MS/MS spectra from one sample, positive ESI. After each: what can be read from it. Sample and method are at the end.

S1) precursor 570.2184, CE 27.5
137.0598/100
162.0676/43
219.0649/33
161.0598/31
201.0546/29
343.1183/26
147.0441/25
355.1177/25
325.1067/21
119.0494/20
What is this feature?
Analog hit: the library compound | COc1ccc(C(OC2OC(CO)C(O)C(O)C2O)C(CO)Oc2ccc(C=CCO)cc2OC)cc1O | [M+NH4]+ | delta +13.9793 | +O -H2. Formula C26H32O13, [M+NH4]+. The formula is firmer than the structure.
Assigned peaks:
343.1183 = C19H19O6+
219.0649 = C12H11O4+
201.0546 = C12H9O3+
162.0676 = C10H10O2+•
161.0598 = C10H9O2+
147.0441 = C9H7O2+
137.0598 = C8H9O2+
119.0494 = C8H7O+

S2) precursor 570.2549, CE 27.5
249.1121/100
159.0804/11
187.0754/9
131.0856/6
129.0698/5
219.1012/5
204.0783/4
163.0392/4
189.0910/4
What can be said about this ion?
Likely formula C27H36O12 ([M+NH4]+, ion C27H40NO12+). Class: Lignan glycosides. Estimated probability 0.99.
Ranked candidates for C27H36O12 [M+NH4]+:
Lyoniside, COc1cc(C2c3c(cc(OC)c(O)c3OC)CC(CO)C2COC2OCC(O)C(O)C2O)cc(OC)c1O, p=0.23
COc1cc(C2c3c(cc(OC)c(O)c3OC)CC(COC3OCC(O)C(O)C3O)C2CO)cc(OC)c1O (in silico), p=0.06
not listed, p=0.71
Assigned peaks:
249.1121 = C14H17O4+
219.1012 = C13H15O3+
189.0910 = C12H13O2+
187.0754 = C12H11O2+
163.0392 = C9H7O3+
159.0804 = C11H11O+
131.0856 = C10H11+
129.0698 = C10H9+

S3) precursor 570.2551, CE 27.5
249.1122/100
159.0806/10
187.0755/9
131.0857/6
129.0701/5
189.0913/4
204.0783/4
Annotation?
Likely formula C27H36O12 ([M+NH4]+, ion C27H40NO12+). Class: Lignan glycosides. Estimated probability 1.00.
Ranked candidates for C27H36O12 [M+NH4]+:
Lyoniside, COc1cc(C2c3c(cc(OC)c(O)c3OC)CC(CO)C2COC2OCC(O)C(O)C2O)cc(OC)c1O, p=0.23
COc1cc(C2c3c(cc(OC)c(O)c3OC)CC(COC3OCC(O)C(O)C3O)C2CO)cc(OC)c1O (in silico), p=0.06
not listed, p=0.71
Assigned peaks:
249.1122 = C14H17O4+
189.0913 = C12H13O2+
187.0755 = C12H11O2+
159.0806 = C11H11O+
131.0857 = C10H11+
129.0701 = C10H9+

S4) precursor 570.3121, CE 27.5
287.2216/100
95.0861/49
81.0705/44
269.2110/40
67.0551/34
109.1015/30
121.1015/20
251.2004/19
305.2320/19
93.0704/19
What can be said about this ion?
Likely formula C25H44O13 ([M+NH4]+, ion C25H48NO13+). Estimated probability 0.99.
Assigned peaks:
305.2320 = C16H33O5+
287.2216 = C16H31O4+
269.2110 = C16H29O3+
251.2004 = C16H27O2+
121.1015 = C9H13+
109.1015 = C8H13+
95.0861 = C7H11+
93.0704 = C7H9+
81.0705 = C6H9+
67.0551 = C5H7+

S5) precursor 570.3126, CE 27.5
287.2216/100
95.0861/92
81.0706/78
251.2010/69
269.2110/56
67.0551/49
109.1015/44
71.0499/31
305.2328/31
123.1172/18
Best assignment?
Likely formula C25H44O13 ([M+NH4]+, ion C25H48NO13+). Estimated probability 0.99.
Assigned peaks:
305.2328 = C16H33O5+
287.2216 = C16H31O4+
269.2110 = C16H29O3+
251.2010 = C16H27O2+
123.1172 = C9H15+
109.1015 = C8H13+
95.0861 = C7H11+
81.0706 = C6H9+
71.0499 = C4H7O+
67.0551 = C5H7+

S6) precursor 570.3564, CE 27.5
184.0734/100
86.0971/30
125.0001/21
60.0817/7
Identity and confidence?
Lipid: LPC 22:5 (C30H52NO7P, [M+H]+).
Assigned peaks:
184.0734 = C5H15NO4P+
125.0001 = C2H6O4P+
86.0971 = C5H12N+
60.0817 = C3H10N+

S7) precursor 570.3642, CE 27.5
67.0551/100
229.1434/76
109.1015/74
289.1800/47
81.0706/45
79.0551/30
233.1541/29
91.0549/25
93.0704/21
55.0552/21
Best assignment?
Likely formula C30H48O9 ([M+NH4]+, ion C30H52NO9+). Estimated probability 0.97.
Assigned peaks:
289.1800 = C18H25O3+
233.1541 = C15H21O2+
229.1434 = C12H21O4+
109.1015 = C8H13+
93.0704 = C7H9+
91.0549 = C7H7+
81.0706 = C6H9+
79.0551 = C6H7+
67.0551 = C5H7+
55.0552 = C4H7+

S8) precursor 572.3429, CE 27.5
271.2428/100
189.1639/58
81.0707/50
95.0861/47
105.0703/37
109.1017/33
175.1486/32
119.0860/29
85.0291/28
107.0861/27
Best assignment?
Likely formula C29H46O10 ([M+NH4]+, ion C29H50NO10+). Class: Prenol lipids. Estimated probability 0.95.
Assigned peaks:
271.2428 = C20H31+
189.1639 = C14H21+
175.1486 = C13H19+
119.0860 = C9H11+
109.1017 = C8H13+
107.0861 = C8H11+
105.0703 = C8H9+
95.0861 = C7H11+
85.0291 = C4H5O2+
81.0707 = C6H9+

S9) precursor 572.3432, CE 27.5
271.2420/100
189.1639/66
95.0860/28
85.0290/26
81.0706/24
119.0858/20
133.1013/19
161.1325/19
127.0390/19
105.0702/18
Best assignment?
Ion formula C29H50NO10+; adduct and structure open. Class: Prenol lipids. Estimated probability 1.00.
Assigned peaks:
271.2420 = C20H31+
189.1639 = C14H21+
161.1325 = C12H17+
133.1013 = C10H13+
127.0390 = C6H7O3+
119.0858 = C9H11+
105.0702 = C8H9+
95.0860 = C7H11+
85.0290 = C4H5O2+
81.0706 = C6H9+

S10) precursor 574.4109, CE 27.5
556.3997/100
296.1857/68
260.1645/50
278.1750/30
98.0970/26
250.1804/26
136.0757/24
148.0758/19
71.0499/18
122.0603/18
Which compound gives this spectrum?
Tentative composition C34H56NO6+. Estimated probability 0.78.
Assigned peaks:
556.3997 = C34H54NO5+ (loss of H2O)
296.1857 = C16H26NO4+
278.1750 = C16H24NO3+
260.1645 = C16H22NO2+
250.1804 = C15H24NO2+
148.0758 = C9H10NO+
136.0757 = C8H10NO+
122.0603 = C7H8NO+
98.0970 = C6H12N+
71.0499 = C4H7O+

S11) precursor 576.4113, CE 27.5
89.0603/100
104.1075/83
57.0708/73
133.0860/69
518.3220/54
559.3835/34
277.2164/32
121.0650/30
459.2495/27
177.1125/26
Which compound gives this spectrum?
Ion formula C30H58NO9+; adduct and structure open. Estimated probability 1.00.
Assigned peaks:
559.3835 = C30H55O9+ (loss of NH3)
277.2164 = C18H29O2+
177.1125 = C8H17O4+
133.0860 = C6H13O3+
121.0650 = C8H9O+
89.0603 = C4H9O2+
57.0708 = C4H9+

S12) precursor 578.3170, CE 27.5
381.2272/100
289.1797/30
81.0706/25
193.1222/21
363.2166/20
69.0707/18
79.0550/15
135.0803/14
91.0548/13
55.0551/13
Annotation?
Likely formula C27H44O12 ([M+NH4]+, ion C27H48NO12+). Estimated probability 0.98.
Assigned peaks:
381.2272 = C21H33O6+
289.1797 = C18H25O3+
193.1222 = C12H17O2+
135.0803 = C9H11O+
91.0548 = C7H7+
81.0706 = C6H9+
79.0550 = C6H7+
69.0707 = C5H9+
55.0551 = C4H7+

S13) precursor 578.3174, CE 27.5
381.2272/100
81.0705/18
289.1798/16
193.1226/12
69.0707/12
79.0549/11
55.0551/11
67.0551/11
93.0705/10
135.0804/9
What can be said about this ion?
Likely formula C27H44O12 ([M+NH4]+, ion C27H48NO12+). Estimated probability 0.98.
Assigned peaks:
381.2272 = C21H33O6+
289.1798 = C18H25O3+
193.1226 = C12H17O2+
135.0804 = C9H11O+
93.0705 = C7H9+
81.0705 = C6H9+
79.0549 = C6H7+
69.0707 = C5H9+
67.0551 = C5H7+
55.0551 = C4H7+

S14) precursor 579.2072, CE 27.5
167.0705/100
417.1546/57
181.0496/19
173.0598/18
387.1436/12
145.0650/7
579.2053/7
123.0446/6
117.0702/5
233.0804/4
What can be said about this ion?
Ion formula C28H35O13+; adduct and structure open. Estimated probability 1.00.
Assigned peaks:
579.2053 = C28H35O13+ precursor
417.1546 = C22H25O8+
387.1436 = C21H23O7+
233.0804 = C13H13O4+
181.0496 = C9H9O4+
173.0598 = C11H9O2+
167.0705 = C9H11O3+
145.0650 = C10H9O+
123.0446 = C7H7O2+
117.0702 = C9H9+

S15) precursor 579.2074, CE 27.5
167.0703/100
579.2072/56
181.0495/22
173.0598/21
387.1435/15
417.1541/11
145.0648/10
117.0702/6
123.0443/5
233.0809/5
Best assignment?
Ion formula C28H35O13+; adduct and structure open. Class: Lignan glycosides. Estimated probability 1.00.
Assigned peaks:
579.2072 = C28H35O13+ precursor
417.1541 = C22H25O8+
387.1435 = C21H23O7+
233.0809 = C13H13O4+
181.0495 = C9H9O4+
173.0598 = C11H9O2+
167.0703 = C9H11O3+
145.0648 = C10H9O+
123.0443 = C7H7O2+
117.0702 = C9H9+

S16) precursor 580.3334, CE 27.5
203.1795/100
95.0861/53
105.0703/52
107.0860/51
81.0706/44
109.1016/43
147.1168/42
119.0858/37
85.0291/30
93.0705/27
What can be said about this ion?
Likely formula C27H46O12 ([M+NH4]+, ion C27H50NO12+). Class: Prenol lipids. Estimated probability 0.99.
Assigned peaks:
203.1795 = C15H23+
147.1168 = C11H15+
119.0858 = C9H11+
109.1016 = C8H13+
107.0860 = C8H11+
105.0703 = C8H9+
95.0861 = C7H11+
93.0705 = C7H9+
85.0291 = C4H5O2+
81.0706 = C6H9+

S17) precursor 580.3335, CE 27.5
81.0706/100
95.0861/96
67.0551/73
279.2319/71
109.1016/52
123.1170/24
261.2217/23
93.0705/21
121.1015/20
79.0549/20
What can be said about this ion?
Likely formula C27H46O12 ([M+NH4]+, ion C27H50NO12+). Estimated probability 0.99.
Assigned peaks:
279.2319 = C18H31O2+
261.2217 = C18H29O+
123.1170 = C9H15+
121.1015 = C9H13+
109.1016 = C8H13+
95.0861 = C7H11+
93.0705 = C7H9+
81.0706 = C6H9+
79.0549 = C6H7+
67.0551 = C5H7+

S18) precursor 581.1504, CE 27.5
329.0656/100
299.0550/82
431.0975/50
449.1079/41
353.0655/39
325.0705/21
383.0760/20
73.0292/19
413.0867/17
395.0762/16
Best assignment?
Ion formula C26H29O15+; adduct and structure open. Class: Flavonoids. Estimated probability 1.00.
Assigned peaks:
449.1079 = C21H21O11+
431.0975 = C21H19O10+
413.0867 = C21H17O9+
383.0760 = C20H15O8+
353.0655 = C19H13O7+
329.0656 = C17H13O7+
325.0705 = C18H13O6+
299.0550 = C16H11O6+
73.0292 = C3H5O2+

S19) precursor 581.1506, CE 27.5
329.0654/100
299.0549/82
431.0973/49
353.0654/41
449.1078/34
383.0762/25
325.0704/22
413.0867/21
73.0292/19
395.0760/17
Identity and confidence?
Ion formula C26H29O15+; adduct and structure open. Class: Flavonoids. Estimated probability 1.00.
Assigned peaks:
449.1078 = C21H21O11+
431.0973 = C21H19O10+
413.0867 = C21H17O9+
383.0762 = C20H15O8+
353.0654 = C19H13O7+
329.0654 = C17H13O7+
325.0704 = C18H13O6+
299.0549 = C16H11O6+
73.0292 = C3H5O2+

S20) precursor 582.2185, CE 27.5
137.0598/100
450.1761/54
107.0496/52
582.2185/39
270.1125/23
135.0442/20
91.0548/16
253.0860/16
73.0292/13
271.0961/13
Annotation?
Ion formula C27H36NO13+; adduct and structure open. Estimated probability 0.99.
Assigned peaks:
582.2185 = C27H36NO13+ precursor
450.1761 = C22H28NO9+
271.0961 = C16H15O4+
270.1125 = C16H16NO3+
253.0860 = C16H13O3+
137.0598 = C8H9O2+
135.0442 = C8H7O2+
107.0496 = C7H7O+
91.0548 = C7H7+
73.0292 = C3H5O2+

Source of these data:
Species named by the depositors: Sagittaria trifolia
Instrument: Q Exactive
Dataset: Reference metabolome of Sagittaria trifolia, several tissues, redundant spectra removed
